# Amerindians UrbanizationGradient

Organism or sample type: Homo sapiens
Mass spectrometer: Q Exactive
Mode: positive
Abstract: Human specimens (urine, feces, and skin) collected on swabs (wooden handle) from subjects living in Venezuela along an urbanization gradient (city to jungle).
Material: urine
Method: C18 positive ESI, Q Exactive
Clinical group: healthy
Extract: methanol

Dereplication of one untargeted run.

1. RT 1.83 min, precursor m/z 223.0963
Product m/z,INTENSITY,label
91.054,25,
93.070,25,
95.086,33,
99.044,37,
103.054,77,C8H7+ loss of C4H8O4
107.049,35,
117.070,63,C9H9+ loss of C3H6O4
119.086,27,
121.065,33,
131.049,999,C9H7O+ loss of C3H8O3
132.052,37,
137.060,289,C8H9O2+ loss of C4H6O2
145.065,92,C10H9O+ loss of C2H6O3
147.044,88,C9H7O2+ loss of C3H8O2
149.024,55,C8H5O3+ loss of C4H10O
159.081,21,
161.060,63,C10H9O2+ loss of C2H6O2
163.076,859,C10H11O2+ loss of C2H4O2
163.123,31,
164.081,34,
176.071,38,
177.091,38,
177.103,85,
190.026,22,
205.083,82,
206.131,41,
208.037,24,
223.096,30,precursor
Composition C12H15O4+; not identified further. Confidence 1.00.

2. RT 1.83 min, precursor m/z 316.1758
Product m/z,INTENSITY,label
60.081,236,C3H10N+
70.066,26,
81.070,102,C6H9+
84.081,25,
85.029,999,C4H5O2+
93.070,35,
95.086,23,
102.091,236,C5H12NO+
109.065,243,C7H9O+
123.117,52,C9H15+ loss of C6H11NO6
127.075,74,C7H11O2+ loss of C8H15NO4
130.050,24,
137.060,854,C8H9O2+ loss of C7H17NO4
138.063,31,
141.091,21,
144.102,67,C7H14NO2+ loss of C8H12O4
155.071,117,C8H11O3+ loss of C7H15NO3
158.118,64,C8H16NO2+ loss of C7H10O4
167.016,39,
173.081,79,C8H13O4+ loss of C7H13NO2
211.097,164,C11H15O4+ loss of C4H11NO2
239.092,62,C12H15O5+ loss of C3H11NO
257.102,160,C12H17O6+ loss of C3H9N
280.154,56,C15H22NO4+ loss of 2 H2O
298.164,30,
316.176,877,precursor
acylcarnitine; CAR 8:2;O2; C15H25NO6; [M+H]+.

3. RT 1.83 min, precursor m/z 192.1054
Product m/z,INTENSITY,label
61.011,281,C2H5S+ loss of C6H13NO2
69.070,999,C5H9+ loss of C3H9NO2S
73.065,162,C4H9O+ loss of C4H9NOS
87.026,67,C4H7S+ loss of C4H11NO2
97.065,270,C6H9O+ loss of C2H9NOS
115.075,635,C6H11O2+ loss of C2H7NS
119.086,20,
129.037,31,
133.065,61,
146.060,72,
149.096,28,
175.079,930,C8H15O2S+ loss of NH3
176.082,27,
192.103,43,
Composition C8H18NO2S+; not identified further. Confidence 1.00.

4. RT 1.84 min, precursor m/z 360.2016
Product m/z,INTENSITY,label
60.081,174,C3H10N+
85.029,214,C4H5O2+
86.097,125,C5H12N+
93.070,78,C7H9+
95.049,50,C6H7O+
97.065,140,C6H9O+
105.034,69,C7H5O+
107.049,42,C7H7O+
111.081,46,C7H11O+
121.065,135,C8H9O+
135.081,84,C9H11O+
139.075,641,C8H11O2+
141.018,56,C6H5O4+
144.102,73,C7H14NO2+
149.060,273,C9H9O2+
149.096,70,C10H13O+
153.055,59,C8H9O3+
157.086,187,C8H13O3+
163.075,82,C10H11O2+ loss of C7H19NO5
167.107,80,C10H15O2+ loss of C7H15NO5
170.058,56,
181.086,45,C10H13O3+ loss of C7H17NO4
185.081,152,C9H13O4+ loss of C8H17NO3
199.097,94,C10H15O4+ loss of C7H15NO3
239.092,204,
265.107,340,C14H17O5+ loss of C3H13NO2
283.117,88,C14H19O6+ loss of C3H11NO
360.202,999,precursor
C17H30NO7+; most likely C17H29NO7 as [M+H]+. No structure assigned. Likely class: Fatty Acyls. Confidence 0.91.

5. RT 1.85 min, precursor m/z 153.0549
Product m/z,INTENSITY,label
55.055,83,C4H7+ loss of C4H2O3
59.050,74,
67.055,82,C5H7+ loss of C3H2O3
69.070,115,C5H9+ loss of C3O3
71.050,214,C4H7O+ loss of C4H2O2
73.065,111,
79.054,422,C6H7+ loss of C2H2O3
81.070,489,C6H9+ loss of C2O3
83.049,91,C5H7O+ loss of C3H2O2
91.054,84,C7H7+ loss of CH2O3
93.070,569,
95.049,228,C6H7O+ loss of C2H2O2
95.086,123,
97.065,226,C6H9O+ loss of C2O2
107.049,999,C7H7O+ loss of CH2O2
107.086,421,
109.065,77,C7H9O+ loss of CO2
109.101,162,
110.060,201,
111.044,101,C6H7O2+ loss of C2H2O
111.081,102,
125.060,323,C7H9O2+ loss of CO
125.096,69,
135.044,339,C8H7O2+ loss of H2O
135.081,124,
135.117,274,
138.031,108,C7H6O3+•
153.055,993,precursor
Composition C8H9O3+; not identified further. Confidence 1.00.

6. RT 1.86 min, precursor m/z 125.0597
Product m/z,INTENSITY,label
55.018,111,C3H3O+ loss of C4H6O
55.055,276,C4H7+ loss of C3H2O2
65.039,74,C5H5+ loss of C2H4O2
66.034,91,
67.055,99,C5H7+ loss of C2H2O2
69.034,246,C4H5O+ loss of C3H4O
69.070,444,C5H9+ loss of C2O2
79.018,286,C5H3O+ loss of C2H6O
79.055,648,C6H7+ loss of CH2O2
80.050,97,
81.034,73,C5H5O+ loss of C2H4O
81.070,358,C6H9+ loss of CO2
82.065,121,
82.073,80,
83.049,163,C5H7O+ loss of C2H2O
84.045,71,
84.960,175,
95.049,90,C6H7O+ loss of CH2O
96.081,82,
97.029,197,C5H5O2+ loss of C2H4
97.065,373,C6H9O+ loss of CO
98.060,93,
107.049,220,C7H7O+ loss of H2O
107.086,141,
109.065,84,
110.036,73,C6H6O2+•
111.044,193,C6H7O2+ loss of CH2
125.060,999,precursor
Composition C7H9O2+; not identified further. Confidence 1.00.

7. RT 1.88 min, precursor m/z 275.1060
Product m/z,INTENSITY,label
56.050,49,C3H6N+
61.011,35,
70.066,241,C4H8N+
104.053,208,C4H10NS+ loss of C7H9NO4
116.071,999,C5H10NO2+ loss of C6H9NO2S
117.075,21,
135.081,21,
163.076,22,
247.111,29,
C11H19N2O4S+; most likely C11H18N2O4S as [M+H]+. No structure assigned. Likely class: Carboxylic acids and derivatives. Confidence 1.00.
Possible structures for C11H18N2O4S [M+H]+ (probability): 23% CSCCC(NC=O)C(=O)N1CCCC1C(=O)O (in silico); 77% something else

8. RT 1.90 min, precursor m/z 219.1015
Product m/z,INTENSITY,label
84.045,41,
91.054,41,C7H7+ loss of C6H8O3
120.081,27,
129.070,124,C10H9+ loss of C3H6O3
131.049,25,
131.086,237,C10H11+ loss of C3H4O3
136.076,47,
137.060,24,
141.070,147,C11H9+ loss of C2H6O3
144.045,28,
144.057,24,
157.065,162,C11H9O+ loss of C2H6O2
158.073,61,
159.081,270,C11H11O+ loss of C2H4O2
160.076,138,
161.096,26,
163.076,22,
169.065,117,C12H9O+ loss of CH6O2
170.073,46,
174.068,378,C11H10O2+•
175.075,93,C11H11O2+ loss of C2H4O
186.068,98,C12H10O2+•
189.091,972,C12H13O2+ loss of CH2O
190.095,53,
191.107,74,C12H15O2+ loss of CO
192.066,371,
201.091,367,C13H13O2+ loss of H2O
219.102,999,precursor
Composition C13H15O3+; not identified further. Confidence 1.00.

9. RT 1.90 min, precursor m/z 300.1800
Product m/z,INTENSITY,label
60.081,222,C3H10N+
69.070,369,C5H9+
79.055,29,
84.045,21,
85.029,824,C4H5O2+
93.070,236,C7H9+
95.049,24,
97.065,446,C6H9O+
111.081,28,
121.065,59,C8H9O+ loss of C7H17NO4
130.050,26,
138.055,46,C7H8NO2+ loss of C8H18O3
139.075,194,C8H11O2+ loss of C7H15NO3
144.102,52,C7H14NO2+ loss of C8H12O3
145.050,20,
168.048,22,
170.027,83,
173.045,45,C7H9O5+ loss of C8H17N
213.070,44,
223.097,198,C12H15O4+ loss of C3H11NO
232.118,98,C10H18NO5+ loss of C5H8
241.107,45,C12H17O5+ loss of C3H9N
242.048,19,
255.080,27,
259.075,28,
300.180,999,precursor
Lipid: CAR 8:2;O (C15H25NO5, [M+H]+).

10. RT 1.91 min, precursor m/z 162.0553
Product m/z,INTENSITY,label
91.054,58,C7H7+ loss of C2HNO2
103.054,51,C8H7+ loss of CHNO2
105.034,922,C7H5O+ loss of C2H3NO
106.037,34,
107.049,30,
116.050,56,C8H6N+ loss of CH2O2
117.070,36,
118.065,999,C8H8N+ loss of CO2
119.069,46,
119.086,32,
131.049,135,
134.060,85,C8H8NO+ loss of CO
135.081,32,
144.045,139,C9H6NO+ loss of H2O
145.065,22,
162.055,600,precursor
Composition C9H8NO2+; not identified further. Confidence 0.99.

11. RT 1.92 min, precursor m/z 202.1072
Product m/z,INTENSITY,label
67.055,47,C5H7+ loss of C4H9NO4
69.070,75,C5H9+ loss of C4H7NO4
73.029,86,C3H5O2+ loss of C6H11NO2
79.055,61,C6H7+ loss of C3H9NO4
81.070,53,C6H9+ loss of C3H7NO4
83.086,45,C6H11+ loss of C3H5NO4
85.065,47,C5H9O+ loss of C4H7NO3
91.054,61,C7H7+ loss of C2H9NO4
93.070,73,C7H9+ loss of C2H7NO4
95.049,92,C6H7O+ loss of C3H9NO3
95.086,135,C7H11+ loss of C2H5NO4
97.065,53,C6H9O+ loss of C3H7NO3
98.024,108,C4H4NO2+ loss of C5H12O2
100.039,85,C4H6NO2+ loss of C5H10O2
107.086,61,C8H11+ loss of CH5NO4
109.101,71,C8H13+ loss of CH3NO4
116.034,142,C4H6NO3+ loss of C5H10O
119.086,122,
124.076,167,C7H10NO+ loss of C2H6O3
125.060,62,C7H9O2+ loss of C2H7NO2
126.055,100,C6H8NO2+ loss of C3H8O2
126.091,72,C7H12NO+ loss of C2H4O3
137.096,189,
142.086,219,C7H12NO2+ loss of C2H4O2
155.107,83,
165.091,62,
184.097,205,C9H14NO3+ loss of H2O
202.108,999,precursor
Composition C9H16NO4+; not identified further. Confidence 1.00.

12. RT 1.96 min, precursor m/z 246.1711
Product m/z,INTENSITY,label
56.050,121,C3H6N+ loss of C9H18O4
70.029,67,C3H4NO+ loss of C9H20O3
71.086,78,C5H11+ loss of C7H13NO4
81.070,82,C6H9+ loss of C6H15NO4
82.065,110,C5H8N+ loss of C7H16O4
83.061,132,
84.045,300,C4H6NO+ loss of C8H18O3
91.054,155,C7H7+ loss of C5H17NO4
93.070,68,C7H9+ loss of C5H15NO4
94.065,145,C6H8N+ loss of C6H16O4
99.081,70,C6H11O+ loss of C6H13NO3
101.071,71,
116.107,120,C6H14NO+ loss of C6H10O3
129.066,332,
130.050,928,C5H8NO3+ loss of C7H16O
131.054,107,
133.101,86,C10H13+ loss of C2H11NO4
135.117,77,C10H15+ loss of C2H9NO4
136.076,108,
147.077,283,
147.117,78,C11H15+ loss of CH9NO4
164.144,89,C11H18N+ loss of CH6O4
175.112,72,C12H15O+ loss of H9NO3
180.139,151,C11H18NO+ loss of CH6O3
192.138,409,C12H18NO+ loss of 3 H2O
198.149,401,C11H20NO2+ loss of CH4O2
210.149,999,C12H20NO2+ loss of 2 H2O
228.160,483,C12H22NO3+ loss of H2O
Composition C12H24NO4+; not identified further. Confidence 0.99.

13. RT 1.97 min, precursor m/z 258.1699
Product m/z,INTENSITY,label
60.081,62,C3H10N+ loss of C10H14O4
70.066,41,C4H8N+ loss of C9H16O4
83.086,50,C6H11+ loss of C7H13NO4
85.029,999,C4H5O2+ loss of C9H19NO2
97.065,178,C6H9O+ loss of C7H15NO3
114.091,28,
115.076,56,C6H11O2+ loss of C7H13NO2
116.071,149,C5H10NO2+ loss of C8H14O2
123.044,28,
129.066,29,
130.050,22,
135.081,25,
144.102,26,
147.077,22,
156.139,35,
169.032,23,
199.097,238,C10H15O4+ loss of C3H9N
211.181,58,
258.169,417,precursor
acylcarnitine; CAR 6:1; C13H23NO4; [M+H]+.

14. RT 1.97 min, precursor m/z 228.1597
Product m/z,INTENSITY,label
56.050,158,C3H6N+ loss of C9H16O3
67.055,94,C5H7+ loss of C7H15NO3
79.054,97,C6H7+ loss of C6H15NO3
81.070,146,C6H9+ loss of C6H13NO3
82.065,156,C5H8N+ loss of C7H14O3
84.045,143,C4H6NO+ loss of C8H16O2
91.054,122,C7H7+ loss of C5H15NO3
93.070,123,C7H9+ loss of C5H13NO3
94.065,221,C6H8N+ loss of C6H14O3
95.049,100,C6H7O+ loss of C6H15NO2
95.086,110,C7H11+ loss of C5H11NO3
105.070,113,C8H9+ loss of C4H13NO3
107.086,90,C8H11+ loss of C4H11NO3
109.065,75,C7H9O+ loss of C5H13NO2
119.086,90,C9H11+ loss of C3H11NO3
121.101,80,C9H13+ loss of C3H9NO3
130.050,273,C5H8NO3+ loss of C7H14
133.101,166,C10H13+ loss of C2H9NO3
135.117,85,C10H15+ loss of C2H7NO3
147.117,103,C11H15+ loss of CH7NO3
164.144,106,C11H18N+ loss of CH2O2 + H2O
167.071,193,
175.112,93,C12H15O+ loss of 2 H2O + NH3
180.139,150,C11H18NO+ loss of CH4O2
192.138,516,C12H18NO+ loss of 2 H2O
198.149,268,C11H20NO2+ loss of CH2O
210.149,999,C12H20NO2+ loss of H2O
228.160,601,precursor
Composition C12H22NO3+; not identified further. Confidence 1.00.

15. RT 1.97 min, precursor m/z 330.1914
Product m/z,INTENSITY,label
60.081,207,C3H10N+
79.054,28,
81.070,60,C6H9+
85.029,716,C4H5O2+
95.086,122,C7H11+
105.070,95,C8H9+
109.065,27,
123.081,553,C8H11O+
123.117,25,
124.084,21,
133.065,37,
141.091,38,
144.102,59,C7H14NO2+ loss of C9H14O4
151.076,759,C9H11O2+ loss of C7H17NO4
152.071,58,C8H10NO2+ loss of C8H18O4
153.074,50,
154.086,999,C8H12NO2+ loss of C8H16O4
155.090,59,
169.086,137,C9H13O3+ loss of C7H15NO3
187.097,21,
253.107,106,C13H17O5+ loss of C3H11NO
271.118,34,
330.191,860,precursor
Level 3: CAR 9:2;O2 | C16H27NO6 | [M+H]+.

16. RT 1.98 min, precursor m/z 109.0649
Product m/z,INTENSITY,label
67.055,58,C5H7+ loss of C2H2O
79.055,437,C6H7+ loss of CH2O
81.070,999,C6H9+ loss of CO
82.073,26,
109.065,168,precursor
Composition C7H9O+; not identified further. Confidence 1.00.

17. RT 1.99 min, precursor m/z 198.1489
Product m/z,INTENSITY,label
56.050,785,C3H6N+ loss of C8H14O2
67.055,226,C5H7+ loss of C6H13NO2
70.029,303,C3H4NO+ loss of C8H16O
79.055,225,C6H7+ loss of C5H13NO2
81.070,284,C6H9+ loss of C5H11NO2
91.054,231,C7H7+ loss of C4H13NO2
93.070,539,C7H9+ loss of C4H11NO2
95.049,235,C6H7O+ loss of C5H13NO
95.086,263,C7H11+ loss of C4H9NO2
107.086,313,C8H11+ loss of C3H9NO2
109.065,297,C7H9O+ loss of C4H11NO
121.029,230,
121.101,171,C9H13+ loss of C2H7NO2
122.032,326,
135.081,544,C9H11O+ loss of C2H9NO
135.117,314,C10H15+ loss of CH5NO2
137.060,627,
140.047,422,
151.075,256,
152.107,477,C9H14NO+ loss of C2H6O
153.091,266,C9H13O2+ loss of C2H7N
155.071,396,
163.076,256,
179.107,239,
180.101,462,
180.138,756,C11H18NO+ loss of H2O
181.086,169,
198.149,999,precursor
Composition C11H20NO2+; not identified further. Confidence 0.98.

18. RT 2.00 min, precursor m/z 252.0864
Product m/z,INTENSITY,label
60.045,21,
70.029,27,
88.039,94,C3H6NO2+ loss of C9H8O3
94.065,96,C6H8N+ loss of C6H6O5
105.034,80,C7H5O+ loss of C5H9NO4
117.034,37,
120.045,21,
130.050,42,C5H8NO3+ loss of C7H6O2
136.076,33,
145.029,399,C9H5O2+ loss of C3H9NO3
146.060,164,C9H8NO+ loss of C3H6O4
147.064,31,
148.112,37,
149.060,22,
158.045,53,C6H8NO4+ loss of C6H6O
174.055,102,C10H8NO2+ loss of C2H6O3
175.059,21,
177.055,999,C10H9O3+ loss of C2H5NO2
178.058,48,
192.048,21,
192.066,53,C10H10NO3+ loss of C2H4O2
192.102,20,
216.048,37,
219.035,25,
234.058,91,
235.061,31,
C12H14NO5+; most likely C12H13NO5 as [M+H]+. No structure assigned. Confidence 0.97.
Possible structures for C12H13NO5 [M+H]+ (probability): 40% N-feruloylglycine, COc1cc(C=CC(=O)NCC(=O)O)ccc1O; 4% COc1cc(C=CC(=O)O)ccc1OC(=O)CN (in silico); 56% something else

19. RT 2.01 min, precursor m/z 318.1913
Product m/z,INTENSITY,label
55.055,75,C4H7+
60.081,256,C3H10N+
77.006,99,
83.061,83,
83.086,198,C6H11+
84.045,173,C4H6NO+
85.029,766,C4H5O2+
94.032,92,
95.086,51,C7H11+
97.101,357,C7H13+
101.071,50,
111.081,179,C7H11O+
125.096,102,C8H13O+ loss of C7H15NO5
129.066,187,
130.050,222,C5H8NO3+ loss of C10H20O3
139.075,136,C8H11O2+ loss of C7H17NO4
142.123,91,C8H16NO+ loss of C7H12O5
143.107,137,C8H15O2+ loss of C7H13NO4
144.101,66,C7H14NO2+ loss of C8H14O4
147.077,139,
157.086,398,C8H13O3+ loss of C7H15NO3
170.118,266,C9H16NO2+ loss of C6H12O4
175.097,654,C8H15O4+ loss of C7H13NO2
188.128,85,C9H18NO3+ loss of C6H10O3
253.155,102,
259.118,232,C12H19O6+ loss of C3H9N
281.150,87,
318.191,999,precursor
CAR 8:1;O2, C15H27NO6, [M+H]+; acylcarnitine by its class-specific fragments. Only the carbons, unsaturation and extra oxygens of the chain are known.

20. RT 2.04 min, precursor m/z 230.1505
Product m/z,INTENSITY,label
71.086,25,
90.055,212,C3H8NO2+ loss of C7H12N2O
99.081,25,
114.066,35,
116.017,21,
132.077,999,C4H10N3O2+ loss of C6H10O
158.097,83,
188.071,24,
214.087,23,
230.150,203,precursor
C10H20N3O3+; most likely C10H19N3O3 as [M+H]+. No structure assigned. Confidence 0.96.
